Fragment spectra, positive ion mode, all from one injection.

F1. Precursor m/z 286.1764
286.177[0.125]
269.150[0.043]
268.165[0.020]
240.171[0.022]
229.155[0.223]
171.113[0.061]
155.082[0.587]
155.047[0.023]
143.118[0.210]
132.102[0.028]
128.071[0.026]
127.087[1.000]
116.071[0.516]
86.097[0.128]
Likely formula C13H23N3O4 ([M+H]+, ion C13H24N3O4+). Confidence 1.00. Elutes at 1.5 min.
Peak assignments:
- 86.097: C5H12N+
- 116.071: C5H10NO2+
- 127.087: C6H11N2O+
- 143.118: C7H15N2O+
- 155.082: C7H11N2O2+
- 171.113: C8H15N2O2+
- 229.155: C11H21N2O3+ loss of C2H3NO
- 269.150: C13H21N2O4+ loss of NH3
- 286.177: C13H24N3O4+ precursor
Chance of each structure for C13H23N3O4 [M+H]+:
- Gly-Pro-Ile, CCC(C)C(NC(=O)C1CCCN1C(=O)CN)C(=O)O 0.20
- Gly-Pro-Leu, CC(C)CC(NC(=O)C1CCCN1C(=O)CN)C(=O)O 0.17
- not listed 0.63

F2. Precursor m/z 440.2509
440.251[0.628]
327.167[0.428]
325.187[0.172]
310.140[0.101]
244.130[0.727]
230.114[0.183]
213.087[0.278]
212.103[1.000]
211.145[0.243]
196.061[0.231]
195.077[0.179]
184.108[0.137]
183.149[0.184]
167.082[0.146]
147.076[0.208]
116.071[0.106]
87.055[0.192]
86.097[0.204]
Likely formula C20H33N5O6 ([M+H]+, ion C20H34N5O6+). Confidence 0.97. Elutes at 1.5 min.
Peak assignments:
- 86.097: C5H12N+
- 87.055: C3H7N2O+
- 116.071: C5H10NO2+
- 147.076: C5H11N2O3+
- 167.082: C8H11N2O2+
- 183.149: C10H19N2O+
- 184.108: C8H14N3O2+
- 195.077: C9H11N2O3+
- 196.061: C9H10NO4+
- 211.145: C11H19N2O2+
- 212.103: C9H14N3O3+
- 213.087: C9H13N2O4+
- 230.114: C9H16N3O4+
- 244.130: C10H18N3O4+
- 310.140: C14H20N3O5+
- 325.187: C15H25N4O4+
- 327.167: C14H23N4O5+
- 440.251: C20H34N5O6+ precursor
Chance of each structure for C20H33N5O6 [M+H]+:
- CC(C)CC(N)C(=O)N1CCCC1C(=O)NC(CC(N)=O)C(=O)N1CCCC1C(=O)O (in silico) 0.06
- CCC(C)C(N)C(=O)N1CCCC1C(=O)NC(CC(N)=O)C(=O)N1CCCC1C(=O)O (in silico) 0.04
- not listed 0.90

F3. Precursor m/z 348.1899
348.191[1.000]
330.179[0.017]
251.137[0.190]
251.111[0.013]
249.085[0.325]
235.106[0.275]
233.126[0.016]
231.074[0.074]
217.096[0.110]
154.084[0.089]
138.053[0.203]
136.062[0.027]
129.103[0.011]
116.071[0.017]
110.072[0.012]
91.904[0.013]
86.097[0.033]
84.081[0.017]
Likely formula C16H27N3O4 ([M+Na]+, ion C16H27N3NaO4+). Class: Polypeptides. This ion alone may not settle the call. Confidence 0.93. Elutes at 1.6 min.
Peak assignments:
- 84.081: C5H10N+
- 86.097: C5H12N+
- 116.071: C5H10NO2+
- 138.053: C5H9NNaO2+
- 154.084: C6H13NNaO2+
- 217.096: C10H14N2NaO2+
- 231.074: C10H12N2NaO3+
- 233.126: C11H18N2NaO2+
- 235.106: C10H16N2NaO3+
- 249.085: C10H14N2NaO4+ loss of C6H13N
- 251.137: C11H20N2NaO3+ loss of C5H7NO
- 330.179: C16H25N3NaO3+ loss of H2O
- 348.191: C16H27N3NaO4+ precursor

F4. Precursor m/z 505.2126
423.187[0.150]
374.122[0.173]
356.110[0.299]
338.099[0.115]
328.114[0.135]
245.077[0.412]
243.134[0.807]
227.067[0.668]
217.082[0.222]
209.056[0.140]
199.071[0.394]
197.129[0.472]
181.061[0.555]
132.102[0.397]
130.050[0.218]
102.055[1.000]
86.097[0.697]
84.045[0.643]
Likely formula C20H32N4O11 ([M+H]+, ion C20H33N4O11+). Class: Polypeptides. Confidence 0.97. Elutes at 1.6 min.
Peak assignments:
- 84.045: C4H6NO+
- 86.097: C5H12N+
- 102.055: C4H8NO2+
- 130.050: C5H8NO3+
- 132.102: C6H14NO2+
- 181.061: C8H9N2O3+
- 197.129: C10H17N2O2+
- 199.071: C8H11N2O4+
- 209.056: C9H9N2O4+
- 217.082: C8H13N2O5+
- 227.067: C9H11N2O5+
- 243.134: C11H19N2O4+
- 245.077: C9H13N2O6+
- 328.114: C13H18N3O7+
- 338.099: C16H18O8+•
- 356.110: C14H18N3O8+

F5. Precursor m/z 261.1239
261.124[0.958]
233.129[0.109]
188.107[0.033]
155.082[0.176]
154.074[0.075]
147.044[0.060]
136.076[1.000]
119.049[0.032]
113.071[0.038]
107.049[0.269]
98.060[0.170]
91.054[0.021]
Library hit: cyclo(tyrosyl-prolyl); C14H16N2O3; [M+H]+; O=C1C(Cc2ccc(O)cc2)N=C(O)C2CCCN12. Elutes at 1.5 min.
Peak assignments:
- 98.060: C5H8NO+
- 107.049: C7H7O+ hydroxybenzyl
- 113.071: C5H9N2O+
- 119.049: C8H7O+
- 136.076: C8H10NO+ tyrosine immonium
- 147.044: C9H7O2+
- 155.082: C7H11N2O2+ (*C1N=C(O)C2CCCN2C1=O)
- 188.107: C12H14NO+ loss of C2H3NO2
- 233.129: C13H17N2O2+ loss of CO
- 261.124: C14H17N2O3+ precursor

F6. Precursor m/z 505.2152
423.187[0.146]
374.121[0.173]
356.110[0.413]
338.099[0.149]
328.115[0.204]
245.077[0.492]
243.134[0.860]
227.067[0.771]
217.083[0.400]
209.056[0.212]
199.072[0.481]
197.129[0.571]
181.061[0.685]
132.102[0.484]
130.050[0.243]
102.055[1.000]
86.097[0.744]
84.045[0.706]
Likely formula C20H32N4O11 ([M+H]+, ion C20H33N4O11+). Class: Polypeptides. Confidence 0.97. Elutes at 1.5 min.
Peak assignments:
- 84.045: C4H6NO+
- 86.097: C5H12N+
- 102.055: C4H8NO2+
- 130.050: C5H8NO3+
- 132.102: C6H14NO2+
- 181.061: C8H9N2O3+
- 197.129: C10H17N2O2+
- 199.072: C8H11N2O4+
- 209.056: C9H9N2O4+
- 217.083: C8H13N2O5+
- 227.067: C9H11N2O5+
- 243.134: C11H19N2O4+
- 245.077: C9H13N2O6+
- 328.115: C13H18N3O7+
- 338.099: C16H18O8+•
- 356.110: C14H18N3O8+
- 374.121: C14H20N3O9+

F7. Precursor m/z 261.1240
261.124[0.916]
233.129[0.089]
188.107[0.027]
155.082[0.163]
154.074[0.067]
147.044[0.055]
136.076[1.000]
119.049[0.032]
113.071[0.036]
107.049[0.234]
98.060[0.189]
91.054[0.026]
[M+H]+ of cyclo(tyrosyl-prolyl) (C14H16N2O3); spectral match. c1cc(CC2N=C(O)C3CCCN3C2=O)ccc1O. Elutes at 1.6 min.
Peak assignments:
- 98.060: C5H8NO+
- 107.049: C7H7O+ hydroxybenzyl
- 113.071: C5H9N2O+
- 119.049: C8H7O+
- 136.076: C8H10NO+ tyrosine immonium
- 147.044: C9H7O2+
- 155.082: C7H11N2O2+ (*C1N=C(O)C2CCCN2C1=O)
- 188.107: C12H14NO+ loss of C2H3NO2
- 233.129: C13H17N2O2+ loss of CO
- 261.124: C14H17N2O3+ precursor

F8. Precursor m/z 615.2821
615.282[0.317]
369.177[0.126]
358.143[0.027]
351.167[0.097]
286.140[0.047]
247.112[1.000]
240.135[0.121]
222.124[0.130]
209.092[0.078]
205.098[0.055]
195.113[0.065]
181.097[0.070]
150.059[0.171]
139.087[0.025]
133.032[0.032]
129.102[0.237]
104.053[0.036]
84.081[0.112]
Likely formula C26H42N6O9S ([M+H]+, ion C26H43N6O9S+). Confidence 0.96. Elutes at 1.5 min.
Peak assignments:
- 84.081: C5H10N+
- 129.102: C6H13N2O+
- 150.059: C5H12NO2S+
- 181.097: C9H13N2O2+
- 195.113: C10H15N2O2+
- 205.098: C11H13N2O2+
- 209.092: C10H13N2O3+
- 222.124: C11H16N3O2+
- 240.135: C11H18N3O3+
- 286.140: C12H20N3O5+
- 369.177: C16H25N4O6+
- 615.282: C26H43N6O9S+ precursor
Chance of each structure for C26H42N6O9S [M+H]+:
- CSCCC(NC(=O)C1CCCN1C(=O)C(CCC(=O)O)NC(=O)C(CCCCN)NC(=O)C1CCC(=O)N1)C(=O)O (in silico) 0.23
- not listed 0.77

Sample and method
Sample origin: Bacillus subtilis
Mass spectrometer: Q Exactive
Data set: Bacillus-Fungus interaction IV
